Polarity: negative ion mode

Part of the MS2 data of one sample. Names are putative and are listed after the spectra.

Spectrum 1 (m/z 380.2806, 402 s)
74.0246 : 999 C2H4NO2-; 290.2496 : 70 C19H32NO- (loss of C3H6O3); 292.2645 : 60 C19H34NO- (loss of C3H4O3); 318.2442 : 137 C20H32NO2- (loss of C2H6O2); 336.2548 : 732 C20H34NO3- (loss of C2H4O);
380.2811 : 420 C22H38NO4- precursor
Spectrum 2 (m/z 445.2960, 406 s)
69.0344 : 80 C4H5O-; 107.0503 : 54 C7H7O-; 109.0659 : 631 C7H9O-; 329.2852 : 290 C23H37O-; 357.3170 : 59 C25H41O- (loss of C2O4);
383.2960 : 59 C26H39O2- (loss of CH2O3); 401.3065 : 333 C26H41O3- (loss of CO2); 445.2963 : 999 C27H41O5- precursor
Spectrum 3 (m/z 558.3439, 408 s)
94.0299 : 228 C5H4NO-; 275.2386 : 130 C19H31O-; 287.2385 : 144 C20H31O-; 313.2183 : 122 C21H29O2-; 315.2334 : 304 C21H31O2-;
370.2758 : 772 C24H36NO2-; 558.3454 : 999 C32H48NO7- precursor
Spectrum 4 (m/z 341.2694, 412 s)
271.2277 : 999 C16H31O3- (loss of C4H6O); 272.2310 : 171; 341.2693 : 78 C20H37O4- precursor
Spectrum 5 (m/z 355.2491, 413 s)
239.2384 : 54 C16H31O-; 265.2536 : 31 C18H33O- (loss of C2H2O4); 267.2695 : 139 C18H35O- (loss of C2O4); 293.2491 : 37 C19H33O2- (loss of CH2O3); 311.2594 : 546 C19H35O3- (loss of CO2);
355.2498 : 999 C20H35O5- precursor
Spectrum 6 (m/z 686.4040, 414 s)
61.9881 : 84; 78.9590 : 924 O3P-; 122.0015 : 89 C2H5NO3P-; 140.0119 : 182 C2H7NO4P-; 152.9960 : 272 C3H6O5P-;
165.1286 : 283 C11H17O-; 183.1392 : 311 C11H19O2-; 196.0383 : 68 C5H11NO5P-; 227.1290 : 173 C12H19O4-; 279.2331 : 280 C18H31O2-;
406.1639 : 399 C17H29NO8P-; 686.4044 : 999 C35H61NO10P- precursor
Spectrum 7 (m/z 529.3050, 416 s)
79.9572 : 178; 96.9601 : 999 HO4S-; 122.9757 : 62 C2H3O4S-; 529.3056 : 969 C24H49O10S- precursor
Spectrum 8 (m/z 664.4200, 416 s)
57.0342 : 51 C3H5O-; 78.9590 : 291 O3P-; 97.0660 : 191 C6H9O-; 122.9855 : 76 C2H4O4P-; 123.0818 : 121 C8H11O-;
125.0974 : 999 C8H13O-; 201.1135 : 930 C10H17O4-; 255.2333 : 704 C16H31O2-; 480.3099 : 85 C23H47NO7P-; 605.3461 : 112 C30H54O10P- (loss of C3H9N);
664.4202 : 406 C33H63NO10P- precursor
Spectrum 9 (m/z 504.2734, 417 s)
152.9961 : 73 C3H6O5P-; 279.2331 : 999 C18H31O2-; 504.2737 : 954 C24H43NO8P- precursor
Spectrum 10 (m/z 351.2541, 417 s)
87.0451 : 207 C4H7O2-; 263.2379 : 106 C18H31O- (loss of C3H4O3); 307.2643 : 999 C20H35O2- (loss of CO2)
Spectrum 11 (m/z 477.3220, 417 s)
59.0135 : 317 C2H3O2-; 159.0660 : 999 C7H11O4-; 317.2484 : 148 C21H33O2-; 459.3129 : 92 C28H43O5- (loss of H2O); 477.3245 : 835 C28H45O6- precursor
Spectrum 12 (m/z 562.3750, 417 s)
74.0246 : 936 C2H4NO2-; 116.0354 : 97 C4H6NO3-; 118.0511 : 55 C4H8NO3-; 518.3483 : 131 C30H48NO6- (loss of C2H4O); 562.3756 : 999 C32H52NO7- precursor
Spectrum 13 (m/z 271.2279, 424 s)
223.2068 : 63 C15H27O- (loss of CH4O2); 225.2225 : 475 C15H29O- (loss of CH2O2); 271.2280 : 999 C16H31O3- precursor
Spectrum 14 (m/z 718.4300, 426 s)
78.9589 : 53 O3P-; 171.1029 : 973 C9H15O3-; 185.1189 : 48 C10H17O3-; 279.2331 : 572 C18H31O2-; 504.3098 : 49 C25H47NO7P-;
658.4100 : 999 C34H61NO9P- (loss of C2H4O2); 672.4244 : 63 C35H63NO9P- (loss of CH2O2); 718.4287 : 573 C36H65NO11P- precursor
Spectrum 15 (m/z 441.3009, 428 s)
96.9601 : 104; 323.2744 : 135 C24H35-; 325.2535 : 123 C23H33O-; 327.2696 : 699 C23H35O-; 337.2540 : 120 C24H33O-;
361.2900 : 83 C27H37- (loss of CH4O4); 379.3016 : 269 C27H39O- (loss of CH2O3); 397.3127 : 437; 441.3022 : 999 C28H41O4- precursor
Spectrum 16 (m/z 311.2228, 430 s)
183.0122 : 433; 249.2226 : 881 C17H29O- (loss of CH2O3); 267.2332 : 689 C17H31O2- (loss of CO2); 311.2229 : 999 C18H31O4- precursor
Spectrum 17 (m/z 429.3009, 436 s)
107.0503 : 224 C7H7O-; 109.0659 : 948 C7H9O-; 275.2382 : 232 C19H31O-; 385.3120 : 193 C26H41O2- (loss of CO2); 403.3221 : 103;
429.3014 : 999 C27H41O4- precursor
Spectrum 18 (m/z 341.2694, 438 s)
59.0135 : 73 C2H3O2-; 297.2798 : 266 C19H37O2- (loss of CO2); 341.2698 : 999 C20H37O4- precursor
Spectrum 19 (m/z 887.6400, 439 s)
325.2907 : 163 C24H37-; 381.3163 : 178 C27H41O-; 399.3267 : 999 C27H43O2-; 443.3166 : 820 C28H43O4-
Spectrum 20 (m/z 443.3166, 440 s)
69.0343 : 72 C4H5O-; 107.0503 : 250 C7H7O-; 109.0658 : 31; 325.2525 : 67; 325.2906 : 423 C24H37-;
327.2694 : 154 C23H35O-; 363.3058 : 31; 381.3166 : 259 C27H41O- (loss of CH2O3); 399.3273 : 999 C27H43O2- (loss of CO2); 443.3184 : 132 C28H43O4- precursor

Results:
1 (380.2806): Ion C22H38NO4-, likely [M-H]- of C22H39NO4; structure open. Likely class: Carboxylic acids and derivatives.
2 (445.2960): The ion is C27H41O5-.
3 (558.3439): Level 4: C32H49NO7 | [M-H]-.
4 (341.2694): Ion C20H37O4-, likely [M-H]- of C20H38O4; structure open.
Ranked candidates for C20H38O4 [M-H]-: 0.15 CCCCCCCCCCCCCCC(OC(=O)CCC)C(=O)O (in silico) | 0.07 3-butanoyloxyhexadecanoic acid, CCCCCCCCCCCCCC(CC(=O)O)OC(=O)CCC | 0.06 16-butanoyloxyhexadecanoic acid, CCCC(=O)OCCCCCCCCCCCCCCCC(=O)O | 0.72 none of these
5 (355.2491): Ion C20H35O5-, likely [M-H]- of C20H36O5; structure open.
6 (686.4040): The ion is C35H61NO10P-.
7 (529.3050): Ion C24H49O10S-, likely [M-H]- of C24H50O10S; structure open. Likely class: Organic sulfuric acids and derivatives.
Ranked candidates for C24H50O10S [M-H]-: 0.48 CCCCCCCCCCCCOCCOCCOCCOCCOCCOCCOS(=O)(=O)O | 0.52 none of these
8 (664.4200): The ion is C33H63NO10P-.
9 (504.2734): Ion C24H43NO8P-, likely [M-H]- of C24H44NO8P; structure open. Likely class: Glycerophospholipids.
Ranked candidates for C24H44NO8P [M-H]-: 0.18 CCCCCC=CCC=CCCCCCCCC(=O)OCC(O)COP(=O)(O)OCCNC=O (in silico) | 0.06 CCCCC=CCC=CCCCCCCCC(=O)NCCOP(=O)(O)OCC(O)COC(C)=O | 0.76 none of these
10 (351.2541): Ion C21H35O4-, likely [M-H]- of C21H36O4; structure open.
11 (477.3220): Ion C28H45O6-, likely [M-H]- of C28H46O6; structure open.
12 (562.3750): Ion C32H52NO7-, likely [M-H]- of C32H53NO7; structure open.
13 (271.2279): The ion is C16H31O3-.
14 (718.4300): The ion is C36H65NO11P-. Likely class: Glycerophospholipids.
15 (441.3009): Ion C28H41O4-, likely [M-H]- of C28H42O4; structure open.
16 (311.2228): Ion C18H31O4-, likely [M-H]- of C18H32O4; structure open.
17 (429.3009): The ion is C27H41O4-.
18 (341.2694): Ion C20H37O4-, likely [M-H]- of C20H38O4; structure open.
Ranked candidates for C20H38O4 [M-H]-: 0.14 MEDICA 16, CC(C)(CCCCCCCCCCC(C)(C)CC(=O)O)CC(=O)O | 0.86 none of these
19 (887.6400): The ion is C56H87O8-.
20 (443.3166): The ion is C28H43O4-.
